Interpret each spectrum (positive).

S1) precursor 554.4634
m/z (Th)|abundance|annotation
83.086|5|C6H11+
85.101|19|C6H13+
89.060|100|
97.101|6|C7H13+
133.086|49|
177.112|13|
327.202|7|C14H31O8+
537.436|12|C29H61O8+ (loss of NH3)
ID: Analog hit: Polidocanol | CCCCCCCCCCCCOCCOCCOCCOCCOCCOCCOCCOCCOCCO | [M+NH4]+ | delta -46.0055 | -CH2O2. Likely C29H60O8, observed as [M+NH4]+. The link is tentative. Retention 455 s.

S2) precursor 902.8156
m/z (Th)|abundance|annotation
79.054|6|C6H7+
81.070|27|C6H9+
83.086|14|C6H11+
93.070|9|C7H9+
95.086|30|C7H11+
97.101|15|C7H13+
107.086|9|C8H11+
109.101|15|C8H13+
111.117|5|C8H15+
121.101|15|C9H13+
123.117|6|C9H15+
135.117|12|C10H15+
149.133|7|C11H17+
265.252|8|C18H33O+
601.518|19|C39H69O4+
603.534|100|C39H71O4+
605.551|15|C39H73O4+
ID: [M+NH4]+ of TG 54:3, C57H104O6 (rule-based lipid annotation). Retention 545 s.

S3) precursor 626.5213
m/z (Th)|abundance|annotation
83.086|19|C6H11+
85.101|76|C6H13+
87.044|19|C4H7O2+
87.081|5|C5H11O+
89.060|100|
91.903|4|
95.049|6|C6H7O+
97.101|20|C7H13+
99.117|8|C7H15+
111.117|12|C8H15+
113.133|4|C8H17+
117.091|28|C6H13O2+
125.132|6|C9H17+
131.107|6|C7H15O2+
133.086|21|
177.112|5|
221.139|5|
241.253|5|C16H33O+
285.278|8|C18H37O2+
329.305|13|C20H41O3+
ID: Ion C33H72NO9+, likely [M+NH4]+ of C33H68O9; structure open. Likely class: Organooxygen compounds. (p = 0.99). Retention 476 s.

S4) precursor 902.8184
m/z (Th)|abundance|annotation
79.054|10|C6H7+
81.070|44|C6H9+
83.086|22|C6H11+
85.101|7|C6H13+
93.070|15|C7H9+
95.086|46|C7H11+
97.101|20|C7H13+
107.086|12|C8H11+
109.101|27|C8H13+
111.117|7|C8H15+
121.101|18|C9H13+
123.117|6|C9H15+
135.117|14|C10H15+
149.132|7|C11H17+
247.241|4|C18H31+
265.253|8|C18H33O+
339.288|4|
601.519|25|C39H69O4+
603.534|100|C39H71O4+
605.549|19|C39H73O4+
ID: triacylglycerol; TG 54:3; C57H104O6; [M+NH4]+. Retention 553 s.

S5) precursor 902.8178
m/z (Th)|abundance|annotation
79.055|6|C6H7+
81.070|34|C6H9+
83.086|18|C6H11+
85.101|5|C6H13+
93.070|10|C7H9+
95.086|41|C7H11+
97.101|16|C7H13+
107.086|8|C8H11+
109.101|24|C8H13+
111.117|8|C8H15+
121.101|16|C9H13+
123.117|9|C9H15+
135.117|14|C10H15+
149.133|8|C11H17+
265.252|10|C18H33O+
339.290|4|C21H39O3+
601.520|22|C39H69O4+
603.534|100|C39H71O4+
605.550|18|C39H73O4+
ID: Level 3: TG 54:3 | C57H104O6 | [M+NH4]+. Retention 547 s.

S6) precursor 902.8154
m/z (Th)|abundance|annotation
79.054|8|C6H7+
81.070|26|C6H9+
83.086|18|C6H11+
85.101|6|C6H13+
93.070|15|C7H9+
95.086|36|C7H11+
97.101|14|C7H13+
107.086|8|C8H11+
109.101|18|C8H13+
111.117|5|C8H15+
121.101|15|C9H13+
123.117|6|C9H15+
135.117|16|C10H15+
149.133|5|C11H17+
265.252|7|C18H33O+
601.520|31|C39H69O4+
603.534|100|C39H71O4+
605.549|25|C39H73O4+
ID: [M+NH4]+ of TG 54:3, C57H104O6 (rule-based lipid annotation). Retention 566 s.

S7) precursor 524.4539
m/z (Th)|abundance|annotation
83.086|7|C6H11+
85.101|38|C6H13+
87.044|10|C4H7O2+
89.060|100|
97.101|8|C7H13+
111.117|4|C8H15+
117.091|5|C6H13O2+
131.107|10|C7H15O2+
177.113|9|
285.280|14|C18H37O2+
ID: Ion C28H62NO7+, likely [M+NH4]+ of C28H58O7; structure open. Likely class: Organooxygen compounds. (p = 0.96). Retention 467 s.

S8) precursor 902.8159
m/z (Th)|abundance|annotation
79.054|5|C6H7+
81.070|27|C6H9+
83.086|16|C6H11+
93.070|13|C7H9+
95.086|23|C7H11+
97.101|14|C7H13+
107.086|7|C8H11+
109.101|14|C8H13+
121.101|20|C9H13+
123.117|6|C9H15+
135.117|16|C10H15+
149.133|6|C11H17+
151.148|5|C11H19+
247.240|4|
265.253|11|C18H33O+
339.290|5|C21H39O3+
601.518|16|C39H69O4+
603.534|100|C39H71O4+
605.550|9|C39H73O4+
ID: triacylglycerol; TG 54:3; C57H104O6; [M+NH4]+. Retention 528 s.

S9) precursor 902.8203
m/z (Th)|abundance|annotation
79.054|9|C6H7+
81.070|33|C6H9+
83.086|15|C6H11+
93.070|9|C7H9+
95.086|33|C7H11+
97.101|17|C7H13+
107.085|7|C8H11+
109.101|20|C8H13+
111.117|5|C8H15+
121.101|17|C9H13+
123.117|4|C9H15+
135.117|14|C10H15+
149.133|8|C11H17+
163.148|6|C12H19+
247.243|5|
265.252|10|C18H33O+
339.288|5|
601.517|22|C39H69O4+
603.535|100|C39H71O4+
605.554|16|
ID: Level 3: TG 54:3 | C57H104O6 | [M+NH4]+. Only the total of carbons and double bonds is known. Retention 535 s.

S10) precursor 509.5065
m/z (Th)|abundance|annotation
225.232|5|C14H29N2+
226.216|15|C14H28NO+
253.264|21|C16H33N2+
254.248|93|C16H32NO+
271.274|13|C16H35N2O+
281.295|23|C18H37N2+
282.279|100|C18H36NO+
299.306|12|C18H39N2O+
310.310|15|C20H40NO+ (loss of C12H25NO)
509.504|11|precursor
ID: Ion C32H65N2O2+, likely [M+H]+ of C32H64N2O2; structure open. Likely class: Fatty Acyls. (p = 0.94). Retention 570 s.
Chance of each structure for C32H64N2O2 [M+H]+: N-[2-(tetradecanoylamino)ethyl]hexadecanamide, CCCCCCCCCCCCCCCC(=O)NCCNC(=O)CCCCCCCCCCCCC, p=50% | other, p=50%

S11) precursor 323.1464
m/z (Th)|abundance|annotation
77.072|3|
123.041|3|C5H8NaO2+
128.035|3|
177.089|9|C9H14NaO2+ (loss of C6H10O4)
187.856|2|
209.077|4|
219.100|3|C11H16NaO3+ (loss of C4H8O3)
221.816|3|
235.131|18|C12H20NaO3+ (loss of C3H4O3)
265.104|39|C12H18NaO5+ (loss of C3H6O)
323.147|100|precursor
ID: Ion C15H24NaO6+, likely [M+Na]+ of C15H24O6; structure open. (p = 0.98). Retention 563 s.

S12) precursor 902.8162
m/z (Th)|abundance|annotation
79.054|9|C6H7+
81.070|33|C6H9+
83.086|20|C6H11+
85.101|6|C6H13+
93.070|14|C7H9+
95.086|37|C7H11+
97.101|15|C7H13+
107.085|8|C8H11+
109.101|19|C8H13+
111.117|6|C8H15+
121.101|16|C9H13+
123.117|6|C9H15+
135.116|13|C10H15+
149.132|5|C11H17+
265.252|7|C18H33O+
339.291|5|
601.520|20|C39H69O4+
603.534|100|C39H71O4+
605.547|21|
ID: Lipid: TG 54:3 (C57H104O6, [M+NH4]+). Retention 551 s.

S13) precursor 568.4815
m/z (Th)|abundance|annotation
81.070|9|C6H9+
83.086|17|C6H11+
85.101|85|C6H13+
87.044|14|C4H7O2+
87.081|7|C5H11O+
89.060|100|
91.904|7|
95.085|9|C7H11+
97.101|23|C7H13+
99.117|9|C7H15+
111.117|9|C8H15+
117.091|24|C6H13O2+
133.086|21|
177.112|5|
241.251|6|
283.263|7|C18H35O2+
284.295|27|C18H38NO+
285.278|6|C18H37O2+
301.274|6|C18H37O3+
311.295|20|C20H39O2+
312.327|9|C20H42NO+
329.306|10|
ID: Composition C30H66NO8+; not identified further. Likely class: Organooxygen compounds. (p = 0.99). Retention 463 s.

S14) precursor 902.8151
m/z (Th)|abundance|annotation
79.054|8|C6H7+
81.070|33|C6H9+
83.086|23|C6H11+
85.101|5|C6H13+
93.070|15|C7H9+
95.086|43|C7H11+
97.101|21|C7H13+
107.085|8|C8H11+
109.101|21|C8H13+
111.117|7|C8H15+
121.101|22|C9H13+
123.117|11|C9H15+
135.117|16|C10H15+
149.132|8|C11H17+
163.148|4|C12H19+
247.242|4|C18H31+
265.252|7|C18H33O+
339.289|4|C21H39O3+
601.518|21|C39H69O4+
603.534|100|C39H71O4+
603.633|5|
605.549|16|C39H73O4+
ID: triacylglycerol; TG 54:3; C57H104O6; [M+NH4]+. Only the total of carbons and double bonds is known. Retention 540 s.

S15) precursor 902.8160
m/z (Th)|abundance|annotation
79.054|8|C6H7+
81.070|49|C6H9+
83.086|26|C6H11+
85.101|8|C6H13+
93.070|13|C7H9+
95.085|50|C7H11+
97.101|17|C7H13+
107.085|8|C8H11+
109.101|27|C8H13+
111.117|7|C8H15+
121.101|21|C9H13+
123.117|9|C9H15+
135.117|17|C10H15+
137.133|5|C10H17+
149.132|7|C11H17+
265.253|8|C18H33O+
601.520|30|C39H69O4+
603.534|100|C39H71O4+
605.550|24|C39H73O4+
ID: [M+NH4]+ of TG 54:3, C57H104O6 (rule-based lipid annotation). Retention 572 s.

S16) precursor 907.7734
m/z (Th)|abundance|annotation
81.070|8|C6H9+
83.086|6|C6H11+
91.903|8|
95.085|14|C7H11+
109.101|5|C8H13+
121.101|5|C9H13+
310.177|5|C17H26O5+•
603.540|7|
623.496|7|
625.516|16|C39H70NaO4+
907.771|100|precursor
ID: Best ion formula, uncertain: C57H104NaO6+. Retention 577 s.

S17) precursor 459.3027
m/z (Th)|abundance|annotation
235.052|71|C12H12O3P+
291.114|85|C16H20O3P+ (loss of C12H24)
347.177|100|C20H28O3P+ (loss of C8H16)
403.241|10|C24H36O3P+ (loss of C4H8)
ID: Ion C28H44O3P+, likely [M+H]+ of C28H43O3P; structure open. Likely class: Benzene and substituted derivatives. (p = 0.90). Retention 512 s.
Chance of each structure for C28H43O3P [M+H]+: bis(2,4-ditert-butylphenyl) hydrogen phosphite, CC(C)(C)c1ccc(OP(O)Oc2ccc(C(C)(C)C)cc2C(C)(C)C)c(C(C)(C)C)c1, p=49% | bis(3,5-ditert-butylphenyl) hydrogen phosphite, CC(C)(C)c1cc(OP(O)Oc2cc(C(C)(C)C)cc(C(C)(C)C)c2)cc(C(C)(C)C)c1, p=3% | bis(3,4-ditert-butylphenyl) hydrogen phosphite, CC(C)(C)c1ccc(OP(O)Oc2ccc(C(C)(C)C)c(C(C)(C)C)c2)cc1C(C)(C)C, p=3% | other, p=45%

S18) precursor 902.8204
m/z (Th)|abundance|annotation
79.054|7|C6H7+
81.070|26|C6H9+
83.086|14|C6H11+
93.070|7|C7H9+
95.085|28|C7H11+
97.101|12|C7H13+
107.085|9|C8H11+
109.101|14|C8H13+
111.117|5|C8H15+
121.101|12|C9H13+
123.117|5|C9H15+
135.117|10|C10H15+
149.132|5|C11H17+
265.253|10|C18H33O+
601.519|14|C39H69O4+
603.534|100|C39H71O4+
605.547|14|
ID: Level 3: TG 54:3 | C57H104O6 | [M+NH4]+. Sum composition; the individual chains are not resolved. Retention 542 s.

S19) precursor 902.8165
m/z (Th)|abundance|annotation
79.054|4|C6H7+
81.070|26|C6H9+
83.086|17|C6H11+
85.101|4|C6H13+
93.070|8|C7H9+
95.086|34|C7H11+
97.101|14|C7H13+
107.086|7|C8H11+
109.101|14|C8H13+
121.101|16|C9H13+
123.117|7|C9H15+
135.117|10|C10H15+
149.133|5|C11H17+
247.242|5|C18H31+
265.252|6|C18H33O+
601.521|21|C39H69O4+
603.534|100|C39H71O4+
603.633|5|
605.551|21|C39H73O4+
ID: Level 3: TG 54:3 | C57H104O6 | [M+NH4]+. Retention 559 s.

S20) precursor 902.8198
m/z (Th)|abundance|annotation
79.054|7|C6H7+
81.070|37|C6H9+
83.086|20|C6H11+
85.101|8|C6H13+
93.070|14|C7H9+
95.085|39|C7H11+
97.101|13|C7H13+
107.086|10|C8H11+
109.101|21|C8H13+
111.117|6|C8H15+
121.101|16|C9H13+
123.117|10|C9H15+
135.117|15|C10H15+
149.132|5|C11H17+
247.241|4|C18H31+
265.253|8|C18H33O+
339.290|4|C21H39O3+
601.521|30|C39H69O4+
603.534|100|C39H71O4+
605.551|22|C39H73O4+
ID: Lipid: TG 54:3 (C57H104O6, [M+NH4]+). Retention 566 s.

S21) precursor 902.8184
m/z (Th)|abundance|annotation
79.055|5|C6H7+
81.070|23|C6H9+
83.086|14|C6H11+
93.070|8|C7H9+
95.086|27|C7H11+
97.101|11|C7H13+
107.085|8|C8H11+
109.101|13|C8H13+
111.117|5|C8H15+
121.101|15|C9H13+
123.117|5|C9H15+
135.117|13|C10H15+
149.133|7|C11H17+
247.243|5|
265.252|7|C18H33O+
601.518|17|C39H69O4+
603.535|100|C39H71O4+
605.551|12|C39H73O4+
ID: Level 3: TG 54:3 | C57H104O6 | [M+NH4]+. Retention 530 s.

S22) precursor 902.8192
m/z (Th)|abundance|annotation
79.054|6|C6H7+
81.070|34|C6H9+
83.086|20|C6H11+
85.101|7|C6H13+
93.070|11|C7H9+
95.085|36|C7H11+
97.101|13|C7H13+
107.085|10|C8H11+
109.101|22|C8H13+
111.117|8|C8H15+
121.101|16|C9H13+
123.117|6|C9H15+
135.116|15|C10H15+
149.132|7|C11H17+
265.252|8|C18H33O+
601.518|24|C39H69O4+
603.534|100|C39H71O4+
605.551|22|C39H73O4+
ID: Level 3: TG 54:3 | C57H104O6 | [M+NH4]+. Retention 558 s.

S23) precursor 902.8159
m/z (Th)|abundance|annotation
79.054|8|C6H7+
81.070|27|C6H9+
83.086|15|C6H11+
85.101|4|C6H13+
93.070|11|C7H9+
95.086|32|C7H11+
97.101|11|C7H13+
107.086|8|C8H11+
109.101|20|C8H13+
111.117|5|C8H15+
121.101|13|C9H13+
123.117|8|C9H15+
135.117|12|C10H15+
149.132|5|C11H17+
265.253|9|C18H33O+
339.289|4|C21H39O3+
601.519|32|C39H69O4+
603.534|100|C39H71O4+
605.551|27|C39H73O4+
ID: Level 3: TG 54:3 | C57H104O6 | [M+NH4]+. Retention 576 s.

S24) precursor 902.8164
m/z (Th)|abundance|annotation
79.054|10|C6H7+
81.070|34|C6H9+
83.086|20|C6H11+
93.070|13|C7H9+
95.085|35|C7H11+
97.101|15|C7H13+
107.086|8|C8H11+
109.101|18|C8H13+
121.101|16|C9H13+
123.117|7|C9H15+
135.117|11|C10H15+
149.133|6|C11H17+
265.252|11|C18H33O+
601.519|22|C39H69O4+
603.534|100|C39H71O4+
605.550|22|C39H73O4+
ID: [M+NH4]+ of TG 54:3, C57H104O6 (rule-based lipid annotation). Retention 555 s.

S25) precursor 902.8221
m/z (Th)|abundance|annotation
79.054|10|C6H7+
81.070|36|C6H9+
83.086|25|C6H11+
85.101|5|C6H13+
93.070|12|C7H9+
95.086|42|C7H11+
97.101|14|C7H13+
107.085|9|C8H11+
109.101|22|C8H13+
111.117|8|C8H15+
121.101|23|C9H13+
123.117|8|C9H15+
135.117|17|C10H15+
149.132|8|C11H17+
247.241|4|C18H31+
265.252|16|C18H33O+
339.286|4|
601.519|23|C39H69O4+
603.534|100|C39H71O4+
605.551|17|C39H73O4+
ID: Ion C57H108NO6+, likely [M+NH4]+ of C57H104O6; structure open. Likely class: Glycerolipids. (p = 0.97). Retention 550 s.

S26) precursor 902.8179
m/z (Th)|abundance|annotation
79.054|6|C6H7+
81.070|30|C6H9+
83.086|24|C6H11+
93.070|14|C7H9+
95.085|40|C7H11+
97.101|13|C7H13+
107.085|7|C8H11+
109.101|22|C8H13+
111.117|6|C8H15+
121.101|19|C9H13+
123.117|6|C9H15+
135.117|18|C10H15+
149.133|7|C11H17+
247.242|4|C18H31+
263.236|4|C18H31O+
265.253|10|C18H33O+
339.288|4|
601.522|17|
603.534|100|C39H71O4+
603.632|5|
605.552|12|C39H73O4+
ID: Lipid: TG 54:3 (C57H104O6, [M+NH4]+). Sum composition; the individual chains are not resolved. Retention 538 s.

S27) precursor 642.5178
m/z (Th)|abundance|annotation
83.086|4|C6H11+
85.101|16|C6H13+
87.044|8|C4H7O2+
89.060|100|C4H9O2+
93.070|5|
97.101|5|C7H13+
117.091|5|C6H13O2+
133.086|37|C6H13O3+
177.112|13|C8H17O4+
299.293|5|C19H39O2+
625.490|8|C33H69O10+ (loss of NH3)
ID: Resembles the [M+NH4]+ spectrum of Polidocanol (CCCCCCCCCCCCOCCOCCOCCOCCOCCOCCOCCOCCOCCO, m/z 600.4681); the precursor differs by +C3H6. Likely C33H68O10, observed as [M+NH4]+. Treat the relationship as a lead only. Retention 453 s.

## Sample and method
Organism listed for the study: Homo sapiens
MS platform: Q Exactive
Preparation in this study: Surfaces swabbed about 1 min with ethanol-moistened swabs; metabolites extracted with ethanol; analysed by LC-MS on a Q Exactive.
Extract: ethanol
Setting: house
Material: surface swab
Study: Homechem LCMS data
Tags: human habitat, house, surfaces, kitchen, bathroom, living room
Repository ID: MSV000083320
